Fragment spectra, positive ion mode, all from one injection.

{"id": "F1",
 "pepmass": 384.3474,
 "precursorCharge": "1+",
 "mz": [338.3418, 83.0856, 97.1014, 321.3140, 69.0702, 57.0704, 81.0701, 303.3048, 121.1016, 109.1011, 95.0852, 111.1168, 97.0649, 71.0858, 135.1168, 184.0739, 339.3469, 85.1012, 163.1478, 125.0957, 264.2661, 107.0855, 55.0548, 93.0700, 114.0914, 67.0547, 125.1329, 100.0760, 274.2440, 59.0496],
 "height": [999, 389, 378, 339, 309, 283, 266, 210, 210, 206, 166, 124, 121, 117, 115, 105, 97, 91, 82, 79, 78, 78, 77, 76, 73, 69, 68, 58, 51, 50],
 "annotation": ["C22H44NO+ loss of CH2O2", "C6H11+", "C7H13+", "", "C5H9+", "C4H9+", "C6H9+", "C22H39+ loss of CH7NO3", "C9H13+", "C8H13+", "C7H11+", "C8H15+", "C6H9O+", "C5H11+", "C10H15+", "", "", "C6H13+", "C12H19+", "C8H13O+", "", "C8H11+", "C4H7+", "C7H9+", "C6H12NO+", "C5H7+", "C9H17+", "C5H10NO+", "", "C3H7O+"]}
ID: Ion C23H46NO3+, likely [M+H]+ of C23H45NO3; structure open. Confidence 0.93. Observed at 6.8 min.
Possible structures for C23H45NO3 [M+H]+ (probability): 23-amino-23-oxotricosanoic acid, NC(=O)CCCCCCCCCCCCCCCCCCCCCC(=O)O, p=14%; none of these, p=86%

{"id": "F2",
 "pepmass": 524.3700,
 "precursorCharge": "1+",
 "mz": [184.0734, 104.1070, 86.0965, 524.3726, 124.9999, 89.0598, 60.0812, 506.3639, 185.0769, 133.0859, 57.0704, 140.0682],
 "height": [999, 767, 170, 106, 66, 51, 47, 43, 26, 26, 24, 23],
 "annotation": ["C5H15NO4P+", "C5H14NO+", "C5H12N+", "precursor", "C2H6O4P+", "", "C3H10N+", "", "", "", "", ""]}
ID: Fragments are those of a lysophosphatidylcholine. Mass fits LPC 18:0, C26H54NO7P, as [M+H]+. Branching and the place of the chain on the backbone are not determined. Observed at 6.8 min.

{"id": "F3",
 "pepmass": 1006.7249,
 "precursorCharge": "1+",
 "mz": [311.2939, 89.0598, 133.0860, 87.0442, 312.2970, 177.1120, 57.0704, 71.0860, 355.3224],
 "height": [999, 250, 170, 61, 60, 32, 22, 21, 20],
 "annotation": ["C20H39O2+", "C4H9O2+", "C6H13O3+", "C4H7O2+", "", "", "", "", ""]}
ID: Ion C50H104NO18+, likely [M+NH4]+ of C50H100O18; structure open. Confidence 0.93. Observed at 6.8 min.
Possible structures for C50H100O18 [M+NH4]+ (probability): CCCCCCCCCCCCCCCCCC(=O)OCCOCCOCCOCCOCCOCCOCCOCCOCCOCCOCCOCCOCCOCCOCCOCCO (in silico), p=21%; none of these, p=79%

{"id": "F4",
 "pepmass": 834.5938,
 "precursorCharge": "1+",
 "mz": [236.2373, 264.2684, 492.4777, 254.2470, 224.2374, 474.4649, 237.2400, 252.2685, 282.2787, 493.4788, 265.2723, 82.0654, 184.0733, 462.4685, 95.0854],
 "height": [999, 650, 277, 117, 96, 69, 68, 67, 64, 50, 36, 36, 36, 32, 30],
 "annotation": ["C16H30N+", "C18H34N+", "C32H62NO2+", "C16H32NO+", "C15H30N+", "", "", "C17H34N+", "C18H36NO+", "", "", "", "", "", ""]}
ID: Ion C44H84NO13+, likely [M+H]+ of C44H83NO13; structure open. Likely class: Sphingolipids. Confidence 0.99. Observed at 6.8 min.

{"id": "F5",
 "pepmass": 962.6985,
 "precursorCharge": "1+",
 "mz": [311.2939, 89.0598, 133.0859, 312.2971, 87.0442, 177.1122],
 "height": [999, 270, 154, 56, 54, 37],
 "annotation": ["C20H39O2+", "C4H9O2+", "C6H13O3+", "", "C4H7O2+", ""]}
ID: Ion C48H100NO17+, likely [M+NH4]+ of C48H96O17; structure open. Confidence 0.93. Observed at 6.8 min.
Possible structures for C48H96O17 [M+NH4]+ (probability): CCCCCCCCCCCCCCCCCC(=O)OCCOCCOCCOCCOCCOCCOCCOCCOCCOCCOCCOCCOCCOCCOCCO (in silico), p=20%; none of these, p=80%

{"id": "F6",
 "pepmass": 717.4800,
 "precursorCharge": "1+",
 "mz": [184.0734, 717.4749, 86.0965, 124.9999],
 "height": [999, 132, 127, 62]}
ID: No confident match or formula. Observed at 7.0 min.

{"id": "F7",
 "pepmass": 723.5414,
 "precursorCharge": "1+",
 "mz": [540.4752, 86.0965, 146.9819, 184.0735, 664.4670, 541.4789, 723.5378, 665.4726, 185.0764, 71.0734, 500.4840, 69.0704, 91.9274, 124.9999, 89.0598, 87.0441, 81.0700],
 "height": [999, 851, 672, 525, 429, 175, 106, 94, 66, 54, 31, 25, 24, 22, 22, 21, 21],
 "annotation": ["C34H63NNaO2+", "C5H12N+", "C2H5NaO4P+", "", "C36H68NNaO6P+ loss of C3H9N", "", "precursor", "", "", "", "", "", "", "", "", "", ""]}
ID: Ion C39H77N2NaO6P+, likely [M+Na]+ of C39H77N2O6P; structure open. Likely class: Sphingolipids. Confidence 0.97. Observed at 7.1 min.

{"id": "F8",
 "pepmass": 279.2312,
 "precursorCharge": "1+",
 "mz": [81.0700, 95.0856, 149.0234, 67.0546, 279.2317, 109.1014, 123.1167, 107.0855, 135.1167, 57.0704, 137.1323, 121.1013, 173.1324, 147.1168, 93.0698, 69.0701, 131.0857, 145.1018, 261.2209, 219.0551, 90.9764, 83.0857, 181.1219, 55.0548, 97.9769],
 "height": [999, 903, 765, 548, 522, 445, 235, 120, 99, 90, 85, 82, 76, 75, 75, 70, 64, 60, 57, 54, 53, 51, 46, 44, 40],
 "annotation": ["C6H9+", "C7H11+", "", "C5H7+", "precursor", "C8H13+", "C9H15+", "C8H11+", "C10H15+", "C4H9+", "C10H17+", "C9H13+", "", "C11H15+", "C7H9+", "C5H9+", "C10H11+", "C11H13+", "C18H29O+ loss of H2O", "", "", "C6H11+", "C11H17O2+ loss of C7H14", "C4H7+", ""]}
ID: Composition C18H31O2+; not identified further. Likely class: Fatty Acyls. Confidence 1.00. Observed at 7.1 min.

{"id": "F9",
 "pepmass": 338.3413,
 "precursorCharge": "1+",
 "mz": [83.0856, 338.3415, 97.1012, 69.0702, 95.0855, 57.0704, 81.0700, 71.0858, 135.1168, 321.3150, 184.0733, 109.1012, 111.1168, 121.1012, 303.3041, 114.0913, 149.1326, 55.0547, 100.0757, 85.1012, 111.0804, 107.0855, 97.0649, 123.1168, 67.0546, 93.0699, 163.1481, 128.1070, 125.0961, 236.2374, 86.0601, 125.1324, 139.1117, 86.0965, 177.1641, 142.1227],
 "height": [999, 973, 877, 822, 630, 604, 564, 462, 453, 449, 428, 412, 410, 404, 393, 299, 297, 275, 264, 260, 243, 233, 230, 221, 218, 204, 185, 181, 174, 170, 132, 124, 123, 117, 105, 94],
 "annotation": ["C6H11+", "precursor", "C7H13+", "C5H9+", "C7H11+", "C4H9+", "C6H9+", "C5H11+", "C10H15+", "C22H41O+ loss of NH3", "", "C8H13+", "C8H15+", "C9H13+", "C22H39+ loss of H2O + NH3", "C6H12NO+", "C11H17+", "C4H7+", "C5H10NO+", "C6H13+", "C7H11O+", "C8H11+", "C6H9O+", "C9H15+", "C5H7+", "C7H9+", "C12H19+", "C7H14NO+", "C8H13O+", "", "C4H8NO+", "C9H17+", "C9H15O+", "", "C13H21+", "C8H16NO+"]}
ID: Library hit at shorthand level: FA 22:1 amide | C22H43NO | [M+H]+. Double-bond position and branching are not determined. Compound class: fatty acid amide. Observed at 7.1 min.

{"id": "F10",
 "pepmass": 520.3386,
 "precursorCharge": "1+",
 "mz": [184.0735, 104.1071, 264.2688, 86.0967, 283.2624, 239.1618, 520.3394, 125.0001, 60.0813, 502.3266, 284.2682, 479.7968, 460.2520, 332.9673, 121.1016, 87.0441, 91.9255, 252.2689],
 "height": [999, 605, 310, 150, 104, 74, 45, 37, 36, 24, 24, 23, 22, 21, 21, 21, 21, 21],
 "annotation": ["C5H15NO4P+", "C5H14NO+", "C18H34N+", "C5H12N+", "C18H35O2+", "", "precursor", "", "", "", "", "", "", "", "", "", "", ""]}
ID: lysophosphatidylcholine; LPC 18:2; C26H50NO7P; [M+H]+. Observed at 7.1 min.

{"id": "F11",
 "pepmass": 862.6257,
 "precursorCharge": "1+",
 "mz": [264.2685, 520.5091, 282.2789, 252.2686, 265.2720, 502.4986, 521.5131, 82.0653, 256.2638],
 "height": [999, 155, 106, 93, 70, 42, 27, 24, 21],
 "annotation": ["C18H34N+", "C34H66NO2+", "C18H36NO+", "C17H34N+", "", "C34H64NO+", "", "C5H8N+", "C16H34NO+"]}
ID: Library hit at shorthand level: Hex2Cer 18:1;O2/16:0 | C46H87NO13 | [M+H]+. (dihexosylceramide). Observed at 7.1 min.

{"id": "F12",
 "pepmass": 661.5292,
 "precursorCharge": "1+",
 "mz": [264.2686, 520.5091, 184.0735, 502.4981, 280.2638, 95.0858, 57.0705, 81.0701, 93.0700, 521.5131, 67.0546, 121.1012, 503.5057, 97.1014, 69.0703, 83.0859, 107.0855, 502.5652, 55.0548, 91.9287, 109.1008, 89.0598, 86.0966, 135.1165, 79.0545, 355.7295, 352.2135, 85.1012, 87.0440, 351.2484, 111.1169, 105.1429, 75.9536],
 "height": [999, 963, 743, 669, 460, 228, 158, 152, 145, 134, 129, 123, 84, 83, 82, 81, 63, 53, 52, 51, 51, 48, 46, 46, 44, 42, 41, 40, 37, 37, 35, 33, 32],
 "annotation": ["C18H34N+", "C34H66NO2+", "C5H15NO4P+", "C34H64NO+", "C18H34NO+", "C7H11+", "C4H9+", "C6H9+", "C7H9+", "", "C5H7+", "C9H13+", "", "C7H13+", "C5H9+", "C6H11+", "C8H11+", "", "C4H7+", "", "C8H13+", "", "C5H12N+", "C10H15+", "C6H7+", "", "", "", "", "", "", "", ""]}
ID: Composition C36H74N2O6P+; not identified further. Likely class: Organic phosphoric acids and derivatives. Confidence 1.00. Observed at 7.2 min.

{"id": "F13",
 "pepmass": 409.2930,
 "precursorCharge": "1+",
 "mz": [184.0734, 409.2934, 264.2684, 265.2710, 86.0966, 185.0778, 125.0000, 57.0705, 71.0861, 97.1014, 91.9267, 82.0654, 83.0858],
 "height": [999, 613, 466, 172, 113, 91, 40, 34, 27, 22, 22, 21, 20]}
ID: No annotation. Observed at 7.3 min.

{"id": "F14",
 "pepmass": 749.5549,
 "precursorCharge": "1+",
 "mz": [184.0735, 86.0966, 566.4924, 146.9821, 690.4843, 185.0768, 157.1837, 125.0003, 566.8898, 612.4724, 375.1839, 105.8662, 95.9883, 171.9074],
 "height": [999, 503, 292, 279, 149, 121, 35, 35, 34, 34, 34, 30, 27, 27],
 "annotation": ["", "C5H12N+", "", "C2H5NaO4P+", "C38H70NNaO6P+ loss of C3H9N", "", "", "", "", "", "", "", "", ""]}
ID: Composition C41H79N2NaO6P+; not identified further. Likely class: Sphingolipids. Confidence 0.98. Observed at 7.3 min.

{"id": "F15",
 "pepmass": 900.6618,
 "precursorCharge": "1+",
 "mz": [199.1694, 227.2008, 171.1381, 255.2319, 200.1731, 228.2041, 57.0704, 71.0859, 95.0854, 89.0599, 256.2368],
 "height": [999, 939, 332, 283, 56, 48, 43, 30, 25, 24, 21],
 "annotation": ["C12H23O2+", "C14H27O2+", "C10H19O2+", "C16H31O2+", "", "", "C4H9+", "", "", "", ""]}
ID: Ion C46H94NO15+, likely [M+NH4]+ of C46H90O15; structure open. Likely class: Glycerolipids. Confidence 0.97. Observed at 7.3 min.
Possible structures for C46H90O15 [M+NH4]+ (probability): CCCCCCCCCCCC(=O)OCCOCCOCCOCCOCCOCCOCCOCCOCCOCCOCCOCCOC(=O)CCCCCCCCC, p=48%; CCCCCCCCCCCCCC(=O)OCCOCCOCCOCCOCCOCCOCCOCCOCCOCCOCCOCCOC(=O)CCCCCCC (in silico), p=8%; none of these, p=44%

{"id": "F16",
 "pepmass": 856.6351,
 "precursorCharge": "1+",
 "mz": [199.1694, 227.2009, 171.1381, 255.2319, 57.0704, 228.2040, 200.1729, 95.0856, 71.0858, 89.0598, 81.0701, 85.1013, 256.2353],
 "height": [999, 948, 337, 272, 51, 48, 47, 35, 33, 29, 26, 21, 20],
 "annotation": ["C12H23O2+", "C14H27O2+", "C10H19O2+", "C16H31O2+", "C4H9+", "", "", "", "", "", "", "", ""]}
ID: Ion C44H90NO14+, likely [M+NH4]+ of C44H86O14; structure open. Confidence 0.99. Observed at 7.4 min.
Possible structures for C44H86O14 [M+NH4]+ (probability): CCCCCCCCCCCC(=O)OCCOCCOCCOCCOCCOCCOCCOCCOCCOCCOCCOC(=O)CCCCCCCCC, p=25%; CCCCCCCCCCCCCC(=O)OCCOCCOCCOCCOCCOCCOCCOCCOCCOCCOCCOC(=O)CCCCCCC (in silico), p=16%; none of these, p=59%

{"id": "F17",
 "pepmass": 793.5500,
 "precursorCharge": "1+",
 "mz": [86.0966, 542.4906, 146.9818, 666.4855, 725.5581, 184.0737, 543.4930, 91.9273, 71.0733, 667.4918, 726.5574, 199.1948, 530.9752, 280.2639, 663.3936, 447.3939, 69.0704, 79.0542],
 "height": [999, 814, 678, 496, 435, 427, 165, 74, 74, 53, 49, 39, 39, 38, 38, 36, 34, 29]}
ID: No annotation. Observed at 7.4 min.

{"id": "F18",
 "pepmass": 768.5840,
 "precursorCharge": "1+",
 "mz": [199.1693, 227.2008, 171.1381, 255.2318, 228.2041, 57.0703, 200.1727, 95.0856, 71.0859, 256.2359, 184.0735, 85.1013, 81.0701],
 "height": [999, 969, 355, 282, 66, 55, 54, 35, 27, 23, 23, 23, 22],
 "annotation": ["C12H23O2+", "C14H27O2+", "C10H19O2+", "C16H31O2+", "", "C4H9+", "", "", "", "", "", "", ""]}
ID: Ion C40H82NO12+, likely [M+NH4]+ of C40H78O12; structure open. Likely class: Glycerolipids. Confidence 0.99. Observed at 7.4 min.
Possible structures for C40H78O12 [M+NH4]+ (probability): CCCCCCCCCCCC(=O)OCCOCCOCCOCCOCCOCCOCCOCCOCCOC(=O)CCCCCCCCC, p=44%; CCCCCCCCCCCCCC(=O)OCCOCCOCCOCCOCCOCCOCCOCCOCCOC(=O)CCCCCCC (in silico), p=8%; none of these, p=48%

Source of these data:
Organism or sample type: Homo sapiens
Mass spectrometer: Q Exactive
Preparation in this study: DDA LC-MS/MS on Q Exactive; plasma (NIST SRM 1950) alone or spiked with PEG or swab extract.
Treatment: spiked with swab extract
Method: DDA, Q Exactive
Material: plasma (NIST SRM 1950)
Dataset: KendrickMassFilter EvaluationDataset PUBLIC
